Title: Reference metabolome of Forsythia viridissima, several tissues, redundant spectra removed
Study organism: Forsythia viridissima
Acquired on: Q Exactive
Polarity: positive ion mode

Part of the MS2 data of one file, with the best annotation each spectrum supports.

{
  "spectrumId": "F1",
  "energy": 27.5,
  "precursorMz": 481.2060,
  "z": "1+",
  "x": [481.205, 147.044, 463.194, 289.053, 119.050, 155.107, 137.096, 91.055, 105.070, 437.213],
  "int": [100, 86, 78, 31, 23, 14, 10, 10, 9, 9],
  "annotation": ["C22H34NaO10+ precursor", "C9H7O2+", "C22H32NaO9+ (loss of H2O)", "C9H14NaO9+", "C8H7O+", "C9H15O2+", "C9H13O+", "C7H7+", "C8H9+", ""]
}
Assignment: Ion C22H34NaO10+, likely [M+Na]+ of C22H34O10; structure open. Estimated probability 0.91.

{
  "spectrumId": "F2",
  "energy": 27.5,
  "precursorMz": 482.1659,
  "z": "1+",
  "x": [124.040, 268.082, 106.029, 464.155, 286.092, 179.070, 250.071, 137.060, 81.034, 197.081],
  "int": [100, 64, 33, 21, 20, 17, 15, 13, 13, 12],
  "annotation": ["C6H6NO2+", "C12H14NO6+", "C6H4NO+", "C22H26NO10+ (loss of H2O)", "", "C10H11O3+", "C12H12NO5+", "C8H9O2+", "C5H5O+", "C10H13O4+"]
}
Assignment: The ion is C22H28NO11+. Estimated probability 1.00.

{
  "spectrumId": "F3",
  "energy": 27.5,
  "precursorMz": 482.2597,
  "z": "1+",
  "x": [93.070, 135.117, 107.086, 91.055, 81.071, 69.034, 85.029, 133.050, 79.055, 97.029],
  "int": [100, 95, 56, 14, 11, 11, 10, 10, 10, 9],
  "annotation": ["C7H9+", "C10H15+", "C8H11+", "C7H7+", "C6H9+", "C4H5O+", "C4H5O2+", "", "C6H7+", "C5H5O2+"]
}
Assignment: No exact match. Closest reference: 2-(hydroxymethyl)-6-[4-(hydroxymethyl)-1-propan-2-ylcyclohex-3-en-1-yl]oxyoxane-3,4,5-triol, CC(C)C1(OC2OC(CO)C(O)C(O)C2O)CC=C(CO)CC1 ([M+NH4]+ 350.2173), shifted by +132.0423 (+C5H8O4). Likely C21H36O11, observed as [M+NH4]+. The scaffold is a hypothesis.

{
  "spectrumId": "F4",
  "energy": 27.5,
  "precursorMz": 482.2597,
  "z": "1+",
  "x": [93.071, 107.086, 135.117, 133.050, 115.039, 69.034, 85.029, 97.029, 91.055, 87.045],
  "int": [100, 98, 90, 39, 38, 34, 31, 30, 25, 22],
  "annotation": ["C7H9+", "C8H11+", "C10H15+", "C5H9O4+", "C5H7O3+", "C4H5O+", "C4H5O2+", "C5H5O2+", "C7H7+", "C4H7O2+"]
}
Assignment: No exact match. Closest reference: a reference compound, CC(O)C=CC1C(C)CC(OC2OC(COC3OCC(O)(CO)C3O)C(O)C(O)C2O)CC1(C)C ([M+NH4]+ 524.3065), shifted by -42.0470 (-C3H6). Likely C21H36O11, observed as [M+NH4]+. The link is tentative.

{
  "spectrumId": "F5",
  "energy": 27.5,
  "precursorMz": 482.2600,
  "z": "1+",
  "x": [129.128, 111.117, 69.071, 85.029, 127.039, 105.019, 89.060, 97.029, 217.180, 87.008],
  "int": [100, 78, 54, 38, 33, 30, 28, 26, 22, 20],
  "annotation": ["C8H17O+", "C8H15+", "C5H9+", "C4H5O2+", "C6H7O3+", "C3H5O4+", "C4H9O2+", "C5H5O2+", "C12H25O3+", "C3H3O3+"]
}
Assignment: Ion C21H40NO11+, likely [M+NH4]+ of C21H36O11; structure open. Estimated probability 0.98.

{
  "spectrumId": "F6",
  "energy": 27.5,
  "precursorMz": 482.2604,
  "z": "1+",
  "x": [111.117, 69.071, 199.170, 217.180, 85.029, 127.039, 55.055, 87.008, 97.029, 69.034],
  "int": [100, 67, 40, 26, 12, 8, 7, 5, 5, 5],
  "annotation": ["C8H15+", "C5H9+", "C12H23O2+", "C12H25O3+", "C4H5O2+", "C6H7O3+", "C4H7+", "C3H3O3+", "C5H5O2+", "C4H5O+"]
}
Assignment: Ion C21H40NO11+, likely [M+NH4]+ of C21H36O11; structure open. Class: Fatty Acyls. Estimated probability 0.95.

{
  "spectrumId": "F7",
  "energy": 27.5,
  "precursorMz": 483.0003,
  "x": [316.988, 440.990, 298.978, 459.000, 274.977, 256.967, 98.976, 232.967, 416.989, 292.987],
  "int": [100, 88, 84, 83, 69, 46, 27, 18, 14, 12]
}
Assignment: Unknown.

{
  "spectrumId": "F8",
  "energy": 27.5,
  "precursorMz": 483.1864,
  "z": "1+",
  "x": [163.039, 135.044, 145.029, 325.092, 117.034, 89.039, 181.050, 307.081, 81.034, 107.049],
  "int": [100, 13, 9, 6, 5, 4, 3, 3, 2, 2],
  "annotation": ["C9H7O3+", "C8H7O2+", "C9H5O2+", "C15H17O8+", "C8H5O+", "", "", "", "", ""]
}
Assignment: The ion is C23H31O11+. Estimated probability 1.00.

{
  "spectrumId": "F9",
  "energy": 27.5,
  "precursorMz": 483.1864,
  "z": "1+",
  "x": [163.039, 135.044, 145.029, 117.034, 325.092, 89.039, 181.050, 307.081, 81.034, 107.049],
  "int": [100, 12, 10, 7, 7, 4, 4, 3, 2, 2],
  "annotation": ["C9H7O3+", "C8H7O2+", "C9H5O2+", "C8H5O+", "C15H17O8+", "C7H5+", "C9H9O4+", "", "", ""]
}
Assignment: The ion is C23H31O11+. Estimated probability 1.00.

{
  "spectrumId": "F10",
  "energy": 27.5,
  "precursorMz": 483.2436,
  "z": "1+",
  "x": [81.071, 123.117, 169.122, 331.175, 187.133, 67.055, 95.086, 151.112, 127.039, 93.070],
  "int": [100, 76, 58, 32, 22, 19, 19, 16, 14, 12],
  "annotation": ["C6H9+", "C9H15+", "C10H17O2+", "C16H27O7+", "C10H19O3+", "C5H7+", "C7H11+", "C10H15O+", "C6H7O3+", "C7H9+"]
}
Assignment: Ion C21H39O12+, likely [M+H]+ of C21H38O12; structure open. Estimated probability 0.96.

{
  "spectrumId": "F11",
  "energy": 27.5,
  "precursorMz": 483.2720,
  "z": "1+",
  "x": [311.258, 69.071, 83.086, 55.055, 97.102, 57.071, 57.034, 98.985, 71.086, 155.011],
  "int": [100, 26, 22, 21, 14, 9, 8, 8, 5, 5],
  "annotation": ["C19H35O3+", "C5H9+", "C6H11+", "C4H7+", "C7H13+", "C4H9+", "C3H5O+", "H4O4P+", "C5H11+", "C3H8O5P+"]
}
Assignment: Ion C22H44O9P+, likely [M+H]+ of C22H43O9P; structure open. Estimated probability 0.98.

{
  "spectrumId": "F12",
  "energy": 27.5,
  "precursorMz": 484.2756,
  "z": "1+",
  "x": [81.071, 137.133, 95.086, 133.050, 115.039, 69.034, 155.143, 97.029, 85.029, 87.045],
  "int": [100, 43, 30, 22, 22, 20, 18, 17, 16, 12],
  "annotation": ["C6H9+", "C10H17+", "C7H11+", "C5H9O4+", "C5H7O3+", "C4H5O+", "C10H19O+", "C5H5O2+", "C4H5O2+", "C4H7O2+"]
}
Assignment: Ion C21H42NO11+, likely [M+NH4]+ of C21H38O11; structure open. Estimated probability 0.94.

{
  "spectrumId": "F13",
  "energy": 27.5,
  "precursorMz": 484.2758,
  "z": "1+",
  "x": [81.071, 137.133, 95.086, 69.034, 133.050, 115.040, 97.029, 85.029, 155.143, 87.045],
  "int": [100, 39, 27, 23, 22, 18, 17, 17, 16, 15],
  "annotation": ["C6H9+", "C10H17+", "C7H11+", "C4H5O+", "C5H9O4+", "C5H7O3+", "C5H5O2+", "C4H5O2+", "C10H19O+", "C4H7O2+"]
}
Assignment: Ion C21H42NO11+, likely [M+NH4]+ of C21H38O11; structure open. Estimated probability 0.94.

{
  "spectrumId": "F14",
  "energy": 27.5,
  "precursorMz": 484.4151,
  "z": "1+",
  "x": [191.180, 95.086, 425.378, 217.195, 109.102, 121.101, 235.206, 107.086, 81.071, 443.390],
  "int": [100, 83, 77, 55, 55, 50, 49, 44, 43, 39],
  "annotation": ["C14H23+", "C7H11+", "C30H49O+ (loss of C2H5NO)", "C16H25+", "C8H13+", "C9H13+", "C16H27O+", "C8H11+", "C6H9+", "C30H51O2+ (loss of C2H3N)"]
}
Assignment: The ion is C32H54NO2+. Estimated probability 0.97.

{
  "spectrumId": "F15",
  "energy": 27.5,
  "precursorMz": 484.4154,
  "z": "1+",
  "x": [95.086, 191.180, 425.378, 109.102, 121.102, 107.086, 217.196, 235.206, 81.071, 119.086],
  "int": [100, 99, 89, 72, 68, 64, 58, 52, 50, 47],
  "annotation": ["C7H11+", "C14H23+", "C30H49O+ (loss of C2H5NO)", "C8H13+", "C9H13+", "C8H11+", "C16H25+", "C16H27O+", "C6H9+", "C9H11+"]
}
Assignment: The ion is C32H54NO2+. Estimated probability 0.97.

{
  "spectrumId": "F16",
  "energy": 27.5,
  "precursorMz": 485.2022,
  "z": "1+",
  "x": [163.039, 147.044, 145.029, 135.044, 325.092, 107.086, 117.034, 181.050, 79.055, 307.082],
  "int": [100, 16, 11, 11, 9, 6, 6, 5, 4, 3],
  "annotation": ["C9H7O3+", "C9H7O2+", "C9H5O2+", "C8H7O2+", "C15H17O8+", "C8H11+", "C8H5O+", "C9H9O4+", "", ""]
}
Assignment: Ion C23H33O11+, likely [M+H]+ of C23H32O11; structure open. Estimated probability 0.89.
Structure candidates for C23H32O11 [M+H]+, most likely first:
- O=C(C=Cc1ccc(O)c(O)c1)OCC1OC(OCCC2(O)CCC(O)CC2)C(O)C(O)C1O (in silico) 21%
- not listed 79%

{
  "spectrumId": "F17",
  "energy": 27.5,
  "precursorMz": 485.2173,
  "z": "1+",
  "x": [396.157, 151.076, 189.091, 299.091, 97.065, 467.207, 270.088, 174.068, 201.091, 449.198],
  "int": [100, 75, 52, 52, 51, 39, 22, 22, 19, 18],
  "annotation": ["C23H24O6+•", "C9H11O2+", "C12H13O2+", "C17H15O5+", "C6H9O+", "C27H31O7+ (loss of H2O)", "C16H14O4+•", "C11H10O2+•", "C13H13O2+", "C27H29O6+ (loss of 2 H2O)"]
}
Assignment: The ion is C27H33O8+. Estimated probability 0.95.

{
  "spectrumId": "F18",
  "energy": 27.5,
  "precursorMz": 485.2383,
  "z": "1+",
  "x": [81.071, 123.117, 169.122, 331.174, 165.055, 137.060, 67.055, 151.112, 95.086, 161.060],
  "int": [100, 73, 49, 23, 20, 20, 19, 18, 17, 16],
  "annotation": ["C6H9+", "C9H15+", "C10H17O2+", "", "C9H9O3+", "C8H9O2+", "C5H7+", "C10H15O+", "C7H11+", "C10H9O2+"]
}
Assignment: The ion is C24H37O10+. Estimated probability 0.91.

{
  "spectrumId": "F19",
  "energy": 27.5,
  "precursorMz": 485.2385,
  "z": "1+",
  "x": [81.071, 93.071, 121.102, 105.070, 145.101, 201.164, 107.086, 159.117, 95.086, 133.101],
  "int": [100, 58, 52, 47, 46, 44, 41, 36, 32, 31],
  "annotation": ["C6H9+", "C7H9+", "C9H13+", "C8H9+", "C11H13+", "C15H21+", "C8H11+", "C12H15+", "C7H11+", "C10H13+"]
}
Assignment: The ion is C24H37O10+. Estimated probability 0.98.

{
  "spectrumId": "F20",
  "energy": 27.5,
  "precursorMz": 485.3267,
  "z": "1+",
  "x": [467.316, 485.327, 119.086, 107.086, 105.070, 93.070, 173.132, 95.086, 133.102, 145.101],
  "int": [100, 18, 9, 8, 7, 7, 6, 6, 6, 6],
  "annotation": ["C30H43O4+ (loss of H2O)", "C30H45O5+ precursor", "C9H11+", "C8H11+", "C8H9+", "C7H9+", "C13H17+", "C7H11+", "C10H13+", "C11H13+"]
}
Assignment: Ion C30H45O5+, likely [M+H]+ of C30H44O5; structure open. Estimated probability 0.80.
